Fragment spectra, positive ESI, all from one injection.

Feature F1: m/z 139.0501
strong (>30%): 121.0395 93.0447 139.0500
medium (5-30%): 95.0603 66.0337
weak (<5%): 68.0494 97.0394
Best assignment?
Putatively Urocanic acid (C6H6N2O2, [M+H]+): O=C(O)C=Cc1c[nH]cn1. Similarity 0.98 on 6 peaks. Eluted at 86 s.
Assigned peaks: 66.0337 C4H4N+ loss of C2H3NO2 | 68.0494 C4H6N+ loss of C2HNO2 | 93.0447 C5H5N2+ loss of CH2O2 | 95.0603 C5H7N2+ loss of CO2 | 97.0394 C4H5N2O+ loss of C2H2O | 121.0395 C6H5N2O+ loss of H2O | 139.0500 C6H7N2O2+ (precursor)

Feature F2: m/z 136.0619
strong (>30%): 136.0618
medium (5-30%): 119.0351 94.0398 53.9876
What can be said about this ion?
Composition C5H6N5+; not identified further. Eluted at 554 s.
Assigned peaks: 94.0398 C4H4N3+ loss of CH2N2 | 119.0351 C5H3N4+ loss of NH3 | 136.0618 C5H6N5+ (precursor)

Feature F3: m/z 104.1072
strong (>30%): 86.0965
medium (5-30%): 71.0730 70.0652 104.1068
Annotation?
Composition C5H14NO+; not identified further. Eluted at 177 s.
Assigned peaks: 70.0652 C4H8N+ loss of CH6O | 86.0965 C5H12N+ loss of H2O | 104.1068 C5H14NO+ (precursor)

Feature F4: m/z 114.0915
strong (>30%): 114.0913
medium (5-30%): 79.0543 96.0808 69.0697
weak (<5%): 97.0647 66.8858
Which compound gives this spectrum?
Composition C6H12NO+; not identified further. Eluted at 250 s.
Assigned peaks: 69.0697 C5H9+ loss of CH3NO | 79.0543 C6H7+ loss of H2O + NH3 | 96.0808 C6H10N+ loss of H2O | 97.0647 C6H9O+ loss of NH3 | 114.0913 C6H12NO+ (precursor)

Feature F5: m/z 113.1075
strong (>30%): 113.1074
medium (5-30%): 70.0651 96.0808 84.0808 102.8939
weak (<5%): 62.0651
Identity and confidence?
Likely formula C6H12N2 ([M+H]+, ion C6H13N2+). Eluted at 540 s.
Assigned peaks: 70.0651 C4H8N+ loss of C2H5N | 84.0808 C5H10N+ loss of CH3N | 96.0808 C6H10N+ loss of NH3 | 113.1074 C6H13N2+ (precursor)

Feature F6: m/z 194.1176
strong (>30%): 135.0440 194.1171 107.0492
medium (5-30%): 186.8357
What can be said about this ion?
Composition C11H16NO2+; not identified further. Eluted at 490 s.
Assigned peaks: 107.0492 C7H7O+ loss of C4H9NO | 135.0440 C8H7O2+ loss of C3H9N | 194.1171 C11H16NO2+ (precursor)

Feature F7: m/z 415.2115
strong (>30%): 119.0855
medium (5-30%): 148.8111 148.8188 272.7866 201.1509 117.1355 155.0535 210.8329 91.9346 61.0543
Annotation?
Unassigned. Eluted at 487 s.

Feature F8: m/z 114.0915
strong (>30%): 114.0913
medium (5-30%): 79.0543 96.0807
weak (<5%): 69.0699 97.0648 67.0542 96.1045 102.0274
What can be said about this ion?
Composition C6H12NO+; not identified further. Eluted at 192 s.
Assigned peaks: 67.0542 C5H7+ loss of CH5NO | 69.0699 C5H9+ loss of CH3NO | 79.0543 C6H7+ loss of H2O + NH3 | 96.0807 C6H10N+ loss of H2O | 97.0648 C6H9O+ loss of NH3 | 114.0913 C6H12NO+ (precursor)

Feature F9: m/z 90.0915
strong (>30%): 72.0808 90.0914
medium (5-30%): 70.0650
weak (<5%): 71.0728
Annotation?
Likely formula C4H11NO ([M+H]+, ion C4H12NO+). Eluted at 215 s.
Assigned peaks: 72.0808 C4H10N+ loss of H2O | 90.0914 C4H12NO+ (precursor)
Structure candidates for C4H11NO [M+H]+, most likely first: Dimethylethanolamine, CN(C)CCO 41% | 2-(ethylamino)ethanol, CCNCCO 9% | N-methylpropan-1-amine oxide, CCC[NH+](C)[O-] 8% | none of these 42%

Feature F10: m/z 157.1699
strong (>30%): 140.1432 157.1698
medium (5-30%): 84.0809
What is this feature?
Likely formula C9H20N2 ([M+H]+, ion C9H21N2+). Eluted at 433 s.
Assigned peaks: 84.0809 C5H10N+ loss of C4H11N | 140.1432 C9H18N+ loss of NH3 | 157.1698 C9H21N2+ (precursor)
Structure candidates for C9H20N2 [M+H]+, most likely first: 4-Amino-2,2,6,6-tetramethylpyridine, CC1(C)CC(N)CC(C)(C)N1 16% | none of these 84%

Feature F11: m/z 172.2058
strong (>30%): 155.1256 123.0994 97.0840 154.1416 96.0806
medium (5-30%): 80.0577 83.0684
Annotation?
Not annotated. Eluted at 87 s.

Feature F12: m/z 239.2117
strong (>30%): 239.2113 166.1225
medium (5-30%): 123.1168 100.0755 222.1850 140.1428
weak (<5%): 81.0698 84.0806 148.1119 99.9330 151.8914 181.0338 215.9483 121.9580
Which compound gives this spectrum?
Likely formula C14H26N2O ([M+H]+, ion C14H27N2O+). Eluted at 125 s.
Assigned peaks: 81.0698 C6H9+ | 84.0806 C5H10N+ | 100.0755 C5H10NO+ | 123.1168 C9H15+ | 140.1428 C9H18N+ loss of C5H9NO | 166.1225 C10H16NO+ loss of C4H11N | 222.1850 C14H24NO+ loss of NH3 | 239.2113 C14H27N2O+ (precursor)
Structure candidates for C14H26N2O [M+H]+, most likely first: 1-(2,2,6,6-tetramethylpiperidin-4-yl)piperidin-2-one, CC1(C)CC(N2CCCCC2=O)CC(C)(C)N1 41% | 3-methyl-N-(2,2,6,6-tetramethylpiperidin-4-yl)but-2-enamide, CC(C)=CC(=O)NC1CC(C)(C)NC(C)(C)C1 3% | none of these 56%

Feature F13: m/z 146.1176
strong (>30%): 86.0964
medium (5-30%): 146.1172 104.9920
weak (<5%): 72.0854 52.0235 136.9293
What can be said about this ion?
Composition C7H16NO2+; not identified further. Eluted at 146 s.
Assigned peaks: 86.0964 C5H12N+ loss of C2H4O2 | 146.1172 C7H16NO2+ (precursor)

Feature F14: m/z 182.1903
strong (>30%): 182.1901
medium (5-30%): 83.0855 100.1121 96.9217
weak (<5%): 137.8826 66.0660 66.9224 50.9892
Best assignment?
Composition C12H24N+; not identified further. Eluted at 95 s.
Assigned peaks: 83.0855 C6H11+ loss of C6H13N | 100.1121 C6H14N+ loss of C6H10 | 182.1901 C12H24N+ (precursor)

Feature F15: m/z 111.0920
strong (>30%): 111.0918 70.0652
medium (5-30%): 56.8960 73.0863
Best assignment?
Composition C6H11N2+; not identified further. Eluted at 772 s.
Assigned peaks: 70.0652 C4H8N+ loss of C2H3N | 111.0918 C6H11N2+ (precursor)

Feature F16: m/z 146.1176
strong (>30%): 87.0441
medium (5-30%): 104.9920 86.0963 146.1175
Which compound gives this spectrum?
Composition C7H16NO2+; not identified further. Eluted at 116 s.
Assigned peaks: 86.0963 C5H12N+ loss of C2H4O2 | 87.0441 C4H7O2+ loss of C3H9N | 146.1175 C7H16NO2+ (precursor)

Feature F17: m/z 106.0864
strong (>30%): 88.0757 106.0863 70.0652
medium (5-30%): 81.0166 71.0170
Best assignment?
Likely formula C4H11NO2 ([M+H]+, ion C4H12NO2+). Eluted at 300 s.
Assigned peaks: 70.0652 C4H8N+ loss of 2 H2O | 88.0757 C4H10NO+ loss of H2O | 106.0863 C4H12NO2+ (precursor)
Structure candidates for C4H11NO2 [M+H]+, most likely first: Diethanolamine, OCCNCCO 41% | 1-(ethylamino)ethane-1,2-diol, CCNC(O)CO 4% | 1-(methylamino)propane-2,2-diol, CNCC(C)(O)O 4% | none of these 51%

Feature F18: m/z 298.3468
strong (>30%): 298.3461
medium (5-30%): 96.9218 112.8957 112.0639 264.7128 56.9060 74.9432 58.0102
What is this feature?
Unknown. Eluted at 171 s.

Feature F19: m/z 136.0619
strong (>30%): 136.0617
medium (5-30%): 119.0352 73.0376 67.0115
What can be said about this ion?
Composition C5H6N5+; not identified further. Eluted at 674 s.
Assigned peaks: 119.0352 C5H3N4+ loss of NH3 | 136.0617 C5H6N5+ (precursor)

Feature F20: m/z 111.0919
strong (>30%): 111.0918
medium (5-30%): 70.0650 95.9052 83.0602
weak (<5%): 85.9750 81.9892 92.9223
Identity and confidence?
Composition C6H11N2+; not identified further. Eluted at 751 s.
Assigned peaks: 70.0650 C4H8N+ loss of C2H3N | 83.0602 C4H7N2+ loss of C2H4 | 111.0918 C6H11N2+ (precursor)

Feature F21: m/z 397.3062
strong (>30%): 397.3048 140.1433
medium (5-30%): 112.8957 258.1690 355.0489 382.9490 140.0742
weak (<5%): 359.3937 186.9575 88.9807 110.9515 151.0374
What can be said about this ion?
Not annotated. Eluted at 198 s.

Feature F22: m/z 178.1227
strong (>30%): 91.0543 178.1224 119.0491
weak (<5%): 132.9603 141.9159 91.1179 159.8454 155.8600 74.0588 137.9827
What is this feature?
Composition C11H16NO+; not identified further. Eluted at 112 s.
Assigned peaks: 91.0543 C7H7+ loss of C4H9NO | 119.0491 C8H7O+ loss of C3H9N | 178.1224 C11H16NO+ (precursor)
Structure candidates for C11H16NO [M]+, most likely first: (2-formylphenyl)methyl-trimethylazanium, C[N+](C)(C)Cc1ccccc1C=O 38% | (4-formylphenyl)methyl-trimethylazanium, C[N+](C)(C)Cc1ccc(C=O)cc1 25% | trimethyl-(2-oxo-1-phenylethyl)azanium, C[N+](C)(C)C(C=O)c1ccccc1 5% | trimethyl(phenacyl)azanium, C[N+](C)(C)CC(=O)c1ccccc1 5% | none of these 27%

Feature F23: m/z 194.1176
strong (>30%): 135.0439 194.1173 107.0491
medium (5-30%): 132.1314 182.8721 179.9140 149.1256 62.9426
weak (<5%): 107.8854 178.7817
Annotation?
Composition C11H16NO2+; not identified further. Eluted at 406 s.
Assigned peaks: 107.0491 C7H7O+ loss of C4H9NO | 135.0439 C8H7O2+ loss of C3H9N | 194.1173 C11H16NO2+ (precursor)

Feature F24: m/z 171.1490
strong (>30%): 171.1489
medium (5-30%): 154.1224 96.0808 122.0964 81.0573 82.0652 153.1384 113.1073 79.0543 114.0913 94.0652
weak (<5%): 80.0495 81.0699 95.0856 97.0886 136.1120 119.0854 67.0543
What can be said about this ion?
Likely formula C9H18N2O ([M+H]+, ion C9H19N2O+). Eluted at 87 s.
Assigned peaks: 67.0543 C5H7+ | 79.0543 C6H7+ loss of C3H12N2O | 80.0495 C5H6N+ loss of C4H13NO | 81.0699 C6H9+ loss of C3H10N2O | 82.0652 C5H8N+ loss of C4H11NO | 94.0652 C6H8N+ loss of C3H11NO | 95.0856 C7H11+ loss of C2H8N2O | 96.0808 C6H10N+ loss of C3H9NO | 113.1073 C6H13N2+ loss of C3H6O | 114.0913 C6H12NO+ loss of C3H7N | 122.0964 C8H12N+ loss of CH7NO | 136.1120 C9H14N+ loss of H2O + NH3 | 153.1384 C9H17N2+ loss of H2O | 154.1224 C9H16NO+ loss of NH3 | 171.1489 C9H19N2O+ (precursor)

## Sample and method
Acquired on: Thermo Fusion
Method: positive ion mode
Run type: standard
Material: metabolite standards
Data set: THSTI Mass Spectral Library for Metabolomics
